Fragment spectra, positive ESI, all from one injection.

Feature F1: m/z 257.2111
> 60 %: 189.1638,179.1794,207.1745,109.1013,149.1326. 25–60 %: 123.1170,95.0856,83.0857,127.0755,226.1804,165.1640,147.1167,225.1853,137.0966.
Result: The ion is C15H29O3+. Confidence 1.00. tR 21.3 min.
Peak formulas, by exact mass: 83.0857 C6H11+; 95.0856 C7H11+; 109.1013 C8H13+; 123.1170 C9H15+; 127.0755 C7H11O2+; 137.0966 C9H13O+; 165.1640 C12H21+; 179.1794 C13H23+; 189.1638 C14H21+; 207.1745 C14H23O+; 225.1853 C14H25O2+

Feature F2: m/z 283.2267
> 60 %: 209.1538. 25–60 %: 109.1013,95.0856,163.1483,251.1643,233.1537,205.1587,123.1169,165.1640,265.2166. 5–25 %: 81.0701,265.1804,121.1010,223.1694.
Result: Best ion formula, uncertain: C17H31O3+. Confidence 0.88. tR 21.0 min.
Peak formulas, by exact mass: 81.0701 C6H9+; 95.0856 C7H11+; 109.1013 C8H13+; 121.1010 C9H13+; 123.1169 C9H15+; 163.1483 C12H19+; 165.1640 C12H21+; 205.1587 C14H21O+; 209.1538 C13H21O2+; 223.1694 C14H23O2+; 265.2166 C17H29O2+

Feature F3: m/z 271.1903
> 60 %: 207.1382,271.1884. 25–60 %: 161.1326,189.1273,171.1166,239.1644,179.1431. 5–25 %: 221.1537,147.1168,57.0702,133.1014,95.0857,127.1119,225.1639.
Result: Not annotated. tR 21.5 min.

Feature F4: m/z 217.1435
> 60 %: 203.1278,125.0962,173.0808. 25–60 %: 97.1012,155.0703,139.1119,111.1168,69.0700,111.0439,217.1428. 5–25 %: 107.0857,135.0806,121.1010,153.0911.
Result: C11H21O4+; most likely C11H20O4 as [M+H]+. No structure assigned. Confidence 0.96. tR 21.4 min.
Peak formulas, by exact mass: 69.0700 C5H9+; 97.1012 C7H13+; 107.0857 C8H11+; 111.0439 C6H7O2+; 111.1168 C8H15+; 121.1010 C9H13+; 125.0962 C8H13O+; 135.0806 C9H11O+; 139.1119 C9H15O+; 153.0911 C9H13O2+; 155.0703 C8H11O3+; 173.0808 C8H13O4+; 203.1278 C10H19O4+; 217.1428 C11H21O4+ (precursor)

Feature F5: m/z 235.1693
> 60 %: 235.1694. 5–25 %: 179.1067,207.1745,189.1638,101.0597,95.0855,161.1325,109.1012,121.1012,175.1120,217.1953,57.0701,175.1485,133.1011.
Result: The ion is C15H23O2+. Confidence 1.00. tR 21.4 min.
Peak formulas, by exact mass: 57.0701 C4H9+; 95.0855 C7H11+; 101.0597 C5H9O2+; 109.1012 C8H13+; 121.1012 C9H13+; 133.1011 C10H13+; 161.1325 C12H17+; 175.1120 C12H15O+; 175.1485 C13H19+; 179.1067 C11H15O2+; 189.1638 C14H21+; 207.1745 C14H23O+; 235.1694 C15H23O2+ (precursor)

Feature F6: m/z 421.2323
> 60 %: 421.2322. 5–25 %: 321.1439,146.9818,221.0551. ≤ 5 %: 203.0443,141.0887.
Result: C18H39NaO7P+; most likely C18H39O7P as [M+Na]+. No structure assigned. Class: Organic phosphoric acids and derivatives. Confidence 1.00. tR 21.5 min.
Peak formulas, by exact mass: 141.0887 C6H14NaO2+; 146.9818 C2H5NaO4P+; 203.0443 C6H13NaO4P+; 221.0551 C6H15NaO5P+; 321.1439 C12H27NaO6P+; 421.2322 C18H39NaO7P+ (precursor)
Chance of each structure for C18H39O7P [M+Na]+: Tri(butoxyethyl)phosphate, CCCCOCCOP(=O)(OCCOCCCC)OCCOCCCC (17%); not listed (83%)

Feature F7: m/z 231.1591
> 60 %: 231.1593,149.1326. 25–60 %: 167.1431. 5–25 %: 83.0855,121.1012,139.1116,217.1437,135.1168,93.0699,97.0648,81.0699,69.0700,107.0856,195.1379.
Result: The ion is C12H23O4+. May be an in-source fragment. Confidence 1.00. tR 21.7 min.
Peak formulas, by exact mass: 69.0700 C5H9+; 81.0699 C6H9+; 83.0855 C6H11+; 93.0699 C7H9+; 97.0648 C6H9O+; 107.0856 C8H11+; 121.1012 C9H13+; 135.1168 C10H15+; 139.1116 C9H15O+; 149.1326 C11H17+; 167.1431 C11H19O+; 195.1379 C12H19O2+; 217.1437 C11H21O4+; 231.1593 C12H23O4+ (precursor)

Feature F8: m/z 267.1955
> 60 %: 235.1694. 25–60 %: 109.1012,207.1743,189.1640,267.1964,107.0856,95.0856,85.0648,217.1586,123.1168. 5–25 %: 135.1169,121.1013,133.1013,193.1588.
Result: The ion is C16H27O3+. Confidence 1.00. tR 21.6 min.
Peak formulas, by exact mass: 85.0648 C5H9O+; 95.0856 C7H11+; 107.0856 C8H11+; 109.1012 C8H13+; 121.1013 C9H13+; 123.1168 C9H15+; 133.1013 C10H13+; 135.1169 C10H15+; 189.1640 C14H21+; 193.1588 C13H21O+; 207.1743 C14H23O+; 217.1586 C15H21O+; 235.1694 C15H23O2+; 267.1964 C16H27O3+ (precursor)
Chance of each structure for C16H26O3 [M+H]+: COC(=O)C=C(C)CCC=C(C)CCC1OC1(C)C (8%); not listed (92%)

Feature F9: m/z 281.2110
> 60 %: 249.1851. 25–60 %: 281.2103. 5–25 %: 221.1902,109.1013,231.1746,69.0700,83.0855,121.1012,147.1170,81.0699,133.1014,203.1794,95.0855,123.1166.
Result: The ion is C17H29O3+. Confidence 1.00. tR 21.4 min.
Peak formulas, by exact mass: 69.0700 C5H9+; 81.0699 C6H9+; 83.0855 C6H11+; 95.0855 C7H11+; 109.1013 C8H13+; 121.1012 C9H13+; 123.1166 C9H15+; 133.1014 C10H13+; 147.1170 C11H15+; 203.1794 C15H23+; 221.1902 C15H25O+; 231.1746 C16H23O+; 249.1851 C16H25O2+; 281.2103 C17H29O3+ (precursor)

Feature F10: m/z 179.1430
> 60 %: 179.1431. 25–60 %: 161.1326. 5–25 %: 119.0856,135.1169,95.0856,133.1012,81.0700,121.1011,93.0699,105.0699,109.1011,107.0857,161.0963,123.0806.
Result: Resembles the [M+H-2H2O]+ spectrum of 10-Hydroxydecanoic acid (O=C(O)CCCCCCCCCO, m/z 153.1274); the precursor differs by +C2H2. 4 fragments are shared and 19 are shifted. Ion formula C12H19O+. Reads as C2H2 more (two carbons and a double bond). The formula is firmer than the structure. tR 21.5 min.
Peak formulas, by exact mass: 81.0700 C6H9+; 93.0699 C7H9+; 95.0856 C7H11+; 105.0699 C8H9+; 107.0857 C8H11+; 109.1011 C8H13+; 119.0856 C9H11+; 121.1011 C9H13+; 123.0806 C8H11O+; 133.1012 C10H13+; 135.1169 C10H15+; 161.1326 C12H17+; 179.1431 C12H19O+ (precursor)

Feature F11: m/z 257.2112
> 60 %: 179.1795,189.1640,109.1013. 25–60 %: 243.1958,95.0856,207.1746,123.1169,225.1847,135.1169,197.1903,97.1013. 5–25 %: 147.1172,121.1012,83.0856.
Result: The ion is C15H29O3+. Confidence 1.00. tR 21.7 min.
Peak formulas, by exact mass: 83.0856 C6H11+; 95.0856 C7H11+; 97.1013 C7H13+; 109.1013 C8H13+; 121.1012 C9H13+; 123.1169 C9H15+; 135.1169 C10H15+; 179.1795 C13H23+; 189.1640 C14H21+; 197.1903 C13H25O+; 207.1746 C14H23O+; 225.1847 C14H25O2+; 243.1958 C14H27O3+

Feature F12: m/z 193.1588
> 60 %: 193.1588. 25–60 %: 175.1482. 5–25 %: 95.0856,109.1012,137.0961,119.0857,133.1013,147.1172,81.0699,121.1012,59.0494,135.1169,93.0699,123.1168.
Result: The ion is C13H21O+. Confidence 1.00. tR 21.6 min.
Peak formulas, by exact mass: 59.0494 C3H7O+; 81.0699 C6H9+; 93.0699 C7H9+; 95.0856 C7H11+; 109.1012 C8H13+; 119.0857 C9H11+; 121.1012 C9H13+; 123.1168 C9H15+; 133.1013 C10H13+; 135.1169 C10H15+; 137.0961 C9H13O+; 147.1172 C11H15+; 175.1482 C13H19+; 193.1588 C13H21O+ (precursor)

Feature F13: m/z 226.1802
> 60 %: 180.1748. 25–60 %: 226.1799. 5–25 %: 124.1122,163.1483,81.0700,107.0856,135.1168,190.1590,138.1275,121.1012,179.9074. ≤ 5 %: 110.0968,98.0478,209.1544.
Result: The ion is C13H24NO2+. May be an in-source fragment. Confidence 1.00. tR 21.3 min.
Peak formulas, by exact mass: 81.0700 C6H9+; 107.0856 C8H11+; 110.0968 C7H12N+; 121.1012 C9H13+; 124.1122 C8H14N+; 135.1168 C10H15+; 138.1275 C9H16N+; 163.1483 C12H19+; 180.1748 C12H22N+; 190.1590 C13H20N+; 209.1544 C13H21O2+; 226.1799 C13H24NO2+ (precursor)

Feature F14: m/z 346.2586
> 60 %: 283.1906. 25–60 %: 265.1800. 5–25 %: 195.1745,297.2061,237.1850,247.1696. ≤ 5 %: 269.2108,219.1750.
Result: The ion is C18H36NO5+. Confidence 1.00. tR 21.5 min.
Peak formulas, by exact mass: 195.1745 C13H23O+; 219.1750 C15H23O+; 237.1850 C15H25O2+; 247.1696 C16H23O2+; 265.1800 C16H25O3+; 269.2108 C16H29O3+; 283.1906 C16H27O4+; 297.2061 C17H29O4+

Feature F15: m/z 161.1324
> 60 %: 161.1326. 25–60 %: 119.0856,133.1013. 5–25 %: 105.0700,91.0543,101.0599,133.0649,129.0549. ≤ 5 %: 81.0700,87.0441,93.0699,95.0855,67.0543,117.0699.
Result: The ion is C12H17+. Confidence 0.99. tR 21.5 min.
Peak formulas, by exact mass: 67.0543 C5H7+; 81.0700 C6H9+; 91.0543 C7H7+; 93.0699 C7H9+; 95.0855 C7H11+; 105.0700 C8H9+; 117.0699 C9H9+; 119.0856 C9H11+; 133.1013 C10H13+; 161.1326 C12H17+ (precursor)

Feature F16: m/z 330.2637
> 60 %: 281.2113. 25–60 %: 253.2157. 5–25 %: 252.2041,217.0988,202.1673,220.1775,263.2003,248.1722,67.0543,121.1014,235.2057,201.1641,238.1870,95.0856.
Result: The ion is C18H36NO4+. Confidence 0.94. tR 21.3 min.
Peak formulas, by exact mass: 67.0543 C5H7+; 95.0856 C7H11+; 121.1014 C9H13+; 201.1641 C15H21+; 235.2057 C16H27O+; 253.2157 C16H29O2+; 263.2003 C17H27O2+; 281.2113 C17H29O3+

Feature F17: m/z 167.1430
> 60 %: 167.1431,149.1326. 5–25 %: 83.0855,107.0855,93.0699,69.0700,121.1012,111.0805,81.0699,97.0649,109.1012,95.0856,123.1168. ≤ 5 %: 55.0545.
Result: The ion is C11H19O+. Confidence 1.00. tR 21.6 min.
Peak formulas, by exact mass: 55.0545 C4H7+; 69.0700 C5H9+; 81.0699 C6H9+; 83.0855 C6H11+; 93.0699 C7H9+; 95.0856 C7H11+; 97.0649 C6H9O+; 107.0855 C8H11+; 109.1012 C8H13+; 111.0805 C7H11O+; 121.1012 C9H13+; 123.1168 C9H15+; 149.1326 C11H17+; 167.1431 C11H19O+ (precursor)

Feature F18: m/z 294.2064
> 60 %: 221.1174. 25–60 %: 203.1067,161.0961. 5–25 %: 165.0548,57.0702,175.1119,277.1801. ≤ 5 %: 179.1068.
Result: The ion is C17H28NO3+. Confidence 1.00. tR 21.3 min.
Peak formulas, by exact mass: 57.0702 C4H9+; 161.0961 C11H13O+; 165.0548 C9H9O3+; 175.1119 C12H15O+; 179.1068 C11H15O2+; 221.1174 C13H17O3+; 277.1801 C17H25O3+

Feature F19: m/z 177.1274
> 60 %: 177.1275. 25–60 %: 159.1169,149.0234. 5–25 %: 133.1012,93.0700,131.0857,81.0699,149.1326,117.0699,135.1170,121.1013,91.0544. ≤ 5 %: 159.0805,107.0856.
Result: The ion is C12H17O+. Confidence 1.00. tR 21.7 min.
Peak formulas, by exact mass: 81.0699 C6H9+; 91.0544 C7H7+; 93.0700 C7H9+; 107.0856 C8H11+; 117.0699 C9H9+; 121.1013 C9H13+; 131.0857 C10H11+; 133.1012 C10H13+; 135.1170 C10H15+; 149.1326 C11H17+; 159.1169 C12H15+; 177.1275 C12H17O+ (precursor)

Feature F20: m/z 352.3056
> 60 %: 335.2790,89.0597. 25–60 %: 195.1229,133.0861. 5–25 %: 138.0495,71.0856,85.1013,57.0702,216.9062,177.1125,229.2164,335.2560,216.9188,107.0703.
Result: C18H42NO5+; most likely C18H38O5 as [M+NH4]+. No structure assigned. Confidence 0.95. tR 21.2 min.
Peak formulas, by exact mass: 57.0702 C4H9+; 71.0856 C5H11+; 85.1013 C6H13+; 107.0703 C4H11O3+; 195.1229 C8H19O5+; 335.2790 C18H39O5+
Chance of each structure for C18H38O5 [M+NH4]+: 2-[2-[2-(2-decoxyethoxy)ethoxy]ethoxy]ethanol, CCCCCCCCCCOCCOCCOCCOCCO (37%); 2-[2-[2-[2-(8-methylnonoxy)ethoxy]ethoxy]ethoxy]ethanol, CC(C)CCCCCCCOCCOCCOCCOCCO (5%); not listed (58%)

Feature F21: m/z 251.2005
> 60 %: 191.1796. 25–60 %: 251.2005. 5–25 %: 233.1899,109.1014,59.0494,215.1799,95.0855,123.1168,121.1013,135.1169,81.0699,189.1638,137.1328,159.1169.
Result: C16H27O2+; most likely C16H26O2 as [M+H]+. No structure assigned. Confidence 0.99. tR 21.6 min.
Peak formulas, by exact mass: 59.0494 C3H7O+; 81.0699 C6H9+; 95.0855 C7H11+; 109.1014 C8H13+; 121.1013 C9H13+; 123.1168 C9H15+; 135.1169 C10H15+; 137.1328 C10H17+; 189.1638 C14H21+; 191.1796 C14H23+; 215.1799 C16H23+; 233.1899 C16H25O+; 251.2005 C16H27O2+ (precursor)

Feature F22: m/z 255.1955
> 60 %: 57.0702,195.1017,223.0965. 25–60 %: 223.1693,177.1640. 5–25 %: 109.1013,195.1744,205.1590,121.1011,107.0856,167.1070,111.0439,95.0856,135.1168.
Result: The ion is C15H27O3+. Confidence 1.00. tR 21.3 min.
Peak formulas, by exact mass: 57.0702 C4H9+; 95.0856 C7H11+; 107.0856 C8H11+; 109.1013 C8H13+; 111.0439 C6H7O2+; 121.1011 C9H13+; 135.1168 C10H15+; 167.1070 C10H15O2+; 177.1640 C13H21+; 195.1744 C13H23O+; 205.1590 C14H21O+; 223.1693 C14H23O2+

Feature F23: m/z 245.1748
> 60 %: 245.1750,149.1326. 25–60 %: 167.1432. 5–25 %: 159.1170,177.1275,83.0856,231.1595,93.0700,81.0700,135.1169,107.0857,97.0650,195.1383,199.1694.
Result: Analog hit: Dodecanedioic acid | O=C(O)CCCCCCCCCCC(=O)O | [M+H]+ | delta +14.0157 | +CH2. (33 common, 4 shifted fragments) So [M+H]+ of C13H24O4. Likely change: one more CH2 (methylated form or homolog). Treat the relationship as a lead only. tR 21.7 min.
Peak formulas, by exact mass: 81.0700 C6H9+; 83.0856 C6H11+; 93.0700 C7H9+; 97.0650 C6H9O+; 107.0857 C8H11+; 135.1169 C10H15+; 149.1326 C11H17+; 159.1170 C12H15+; 167.1432 C11H19O+; 177.1275 C12H17O+; 195.1383 C12H19O2+; 199.1694 C12H23O2+; 231.1595 C12H23O4+; 245.1750 C13H25O4+ (precursor)

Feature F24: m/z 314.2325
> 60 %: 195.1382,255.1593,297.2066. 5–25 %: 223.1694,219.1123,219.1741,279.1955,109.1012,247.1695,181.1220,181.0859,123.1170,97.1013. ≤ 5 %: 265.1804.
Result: The ion is C17H32NO4+. Confidence 0.99. tR 21.1 min.
Peak formulas, by exact mass: 97.1013 C7H13+; 109.1012 C8H13+; 123.1170 C9H15+; 181.1220 C11H17O2+; 195.1382 C12H19O2+; 219.1741 C15H23O+; 223.1694 C14H23O2+; 247.1695 C16H23O2+; 255.1593 C14H23O4+; 265.1804 C16H25O3+; 279.1955 C17H27O3+; 297.2066 C17H29O4+

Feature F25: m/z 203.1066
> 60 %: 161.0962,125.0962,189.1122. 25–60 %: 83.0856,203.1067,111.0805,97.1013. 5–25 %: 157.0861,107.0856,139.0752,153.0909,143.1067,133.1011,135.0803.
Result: The ion is C13H15O2+. Confidence 0.98. tR 21.7 min.
Peak formulas, by exact mass: 83.0856 C6H11+; 107.0856 C8H11+; 111.0805 C7H11O+; 133.1011 C10H13+; 135.0803 C9H11O+; 139.0752 C8H11O2+; 153.0909 C9H13O2+; 161.0962 C11H13O+; 203.1067 C13H15O2+ (precursor)

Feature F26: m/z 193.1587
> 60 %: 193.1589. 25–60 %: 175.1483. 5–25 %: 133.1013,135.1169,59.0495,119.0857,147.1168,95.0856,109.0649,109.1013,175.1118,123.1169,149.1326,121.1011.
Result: Level 3: related to the [M+H-2H2O]+ ion of 12-Hydroxy lauric acid, O=C(O)CCCCCCCCCCCO, with +C (+12.0000 Da). (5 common, 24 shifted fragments) Ion formula C13H21O+. The formula is firmer than the structure. tR 21.0 min.
Peak formulas, by exact mass: 59.0495 C3H7O+; 95.0856 C7H11+; 109.0649 C7H9O+; 109.1013 C8H13+; 119.0857 C9H11+; 121.1011 C9H13+; 123.1169 C9H15+; 133.1013 C10H13+; 135.1169 C10H15+; 147.1168 C11H15+; 149.1326 C11H17+; 175.1483 C13H19+; 193.1589 C13H21O+ (precursor)

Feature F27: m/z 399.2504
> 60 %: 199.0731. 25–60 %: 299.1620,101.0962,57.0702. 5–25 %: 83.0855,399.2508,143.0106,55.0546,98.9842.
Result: C18H39O7P, seen as [M+H]+; assigned to Tri(butoxyethyl)phosphate, CCCCOCCOP(=O)(OCCOCCCC)OCCOCCCC. Class: Organic phosphoric acids and derivatives. Confidence 0.97. tR 21.5 min.
Peak formulas, by exact mass: 55.0546 C4H7+; 57.0702 C4H9+; 83.0855 C6H11+; 98.9842 H4O4P+; 101.0962 C6H13O+; 143.0106 C2H8O5P+; 199.0731 C6H16O5P+; 299.1620 C12H28O6P+; 399.2508 C18H40O7P+ (precursor)
Chance of each structure for C18H39O7P [M+H]+: Tri(butoxyethyl)phosphate, CCCCOCCOP(=O)(OCCOCCCC)OCCOCCCC (97%); not listed (3%)

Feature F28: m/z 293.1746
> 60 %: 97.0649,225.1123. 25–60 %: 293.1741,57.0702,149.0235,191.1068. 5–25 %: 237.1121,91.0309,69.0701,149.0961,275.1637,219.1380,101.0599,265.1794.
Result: The ion is C17H25O4+. Confidence 1.00. tR 21.1 min.
Peak formulas, by exact mass: 57.0702 C4H9+; 69.0701 C5H9+; 97.0649 C6H9O+; 101.0599 C5H9O2+; 149.0235 C8H5O3+; 149.0961 C10H13O+; 191.1068 C12H15O2+; 219.1380 C14H19O2+; 225.1123 C12H17O4+; 237.1121 C13H17O4+; 265.1794 C16H25O3+; 275.1637 C17H23O3+; 293.1741 C17H25O4+ (precursor)

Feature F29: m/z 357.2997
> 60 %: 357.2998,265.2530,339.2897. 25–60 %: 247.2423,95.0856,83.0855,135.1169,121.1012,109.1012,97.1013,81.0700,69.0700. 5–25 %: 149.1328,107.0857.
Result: C21H40O4, seen as [M+H]+: MG 18:1. tR 21.1 min.
Peak formulas, by exact mass: 69.0700 C5H9+; 81.0700 C6H9+; 83.0855 C6H11+; 95.0856 C7H11+; 97.1013 C7H13+; 107.0857 C8H11+; 109.1012 C8H13+; 121.1012 C9H13+; 135.1169 C10H15+; 149.1328 C11H17+; 247.2423 C18H31+; 265.2530 C18H33O+; 339.2897 C21H39O3+; 357.2998 C21H41O4+ (precursor)

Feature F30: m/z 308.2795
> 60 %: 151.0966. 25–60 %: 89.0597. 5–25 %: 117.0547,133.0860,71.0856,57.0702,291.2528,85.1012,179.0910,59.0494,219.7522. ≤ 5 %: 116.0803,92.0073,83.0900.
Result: C16H38NO4+; most likely C16H34O4 as [M+NH4]+. No structure assigned. Class: Organooxygen compounds. Confidence 0.95. tR 21.1 min.
Peak formulas, by exact mass: 57.0702 C4H9+; 59.0494 C3H7O+; 71.0856 C5H11+; 85.1012 C6H13+; 117.0547 C5H9O3+; 151.0966 C6H15O4+; 291.2528 C16H35O4+
Chance of each structure for C16H34O4 [M+NH4]+: 2-[2-(2-decoxyethoxy)ethoxy]ethanol, CCCCCCCCCCOCCOCCOCCO (46%); 2-[2-(2-decan-2-yloxyethoxy)ethoxy]ethanol, CCCCCCCCC(C)OCCOCCOCCO (14%); not listed (40%)

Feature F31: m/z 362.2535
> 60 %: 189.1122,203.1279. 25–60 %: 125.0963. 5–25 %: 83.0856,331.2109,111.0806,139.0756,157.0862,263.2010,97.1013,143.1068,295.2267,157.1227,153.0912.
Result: The ion is C18H36NO6+. Class: Fatty Acyls. Confidence 0.99. tR 21.4 min.
Peak formulas, by exact mass: 83.0856 C6H11+; 97.1013 C7H13+; 111.0806 C7H11O+; 125.0963 C8H13O+; 139.0756 C8H11O2+; 143.1068 C8H15O2+; 153.0912 C9H13O2+; 157.0862 C8H13O3+; 157.1227 C9H17O2+; 189.1122 C9H17O4+; 203.1279 C10H19O4+; 263.2010 C17H27O2+; 331.2109 C17H31O6+

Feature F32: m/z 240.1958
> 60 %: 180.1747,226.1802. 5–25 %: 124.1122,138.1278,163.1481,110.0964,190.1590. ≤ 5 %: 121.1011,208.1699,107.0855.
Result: The ion is C14H26NO2+. Confidence 0.99. tR 21.2 min.
Peak formulas, by exact mass: 107.0855 C8H11+; 110.0964 C7H12N+; 121.1011 C9H13+; 124.1122 C8H14N+; 138.1278 C9H16N+; 163.1481 C12H19+; 180.1747 C12H22N+; 190.1590 C13H20N+; 208.1699 C13H22NO+; 226.1802 C13H24NO2+

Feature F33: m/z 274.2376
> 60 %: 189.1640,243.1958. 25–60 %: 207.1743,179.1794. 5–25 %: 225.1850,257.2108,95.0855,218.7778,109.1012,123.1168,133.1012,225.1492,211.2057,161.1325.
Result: The ion is C15H32NO3+. Class: Fatty Acyls. Confidence 1.00. tR 21.4 min.
Peak formulas, by exact mass: 95.0855 C7H11+; 109.1012 C8H13+; 123.1168 C9H15+; 133.1012 C10H13+; 161.1325 C12H17+; 179.1794 C13H23+; 189.1640 C14H21+; 207.1743 C14H23O+; 211.2057 C14H27O+; 225.1850 C14H25O2+; 243.1958 C14H27O3+; 257.2108 C15H29O3+

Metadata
Source given for the study: environmental samples
Preparation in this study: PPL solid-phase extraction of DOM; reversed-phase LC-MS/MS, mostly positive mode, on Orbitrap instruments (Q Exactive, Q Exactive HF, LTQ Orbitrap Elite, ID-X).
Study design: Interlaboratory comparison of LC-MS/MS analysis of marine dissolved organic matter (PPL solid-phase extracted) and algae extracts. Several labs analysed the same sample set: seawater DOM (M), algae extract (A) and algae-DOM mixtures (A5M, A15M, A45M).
Extract: PPL solid-phase extraction
Material: algae extract 5% in marine DOM
Method: laboratory 24
Study: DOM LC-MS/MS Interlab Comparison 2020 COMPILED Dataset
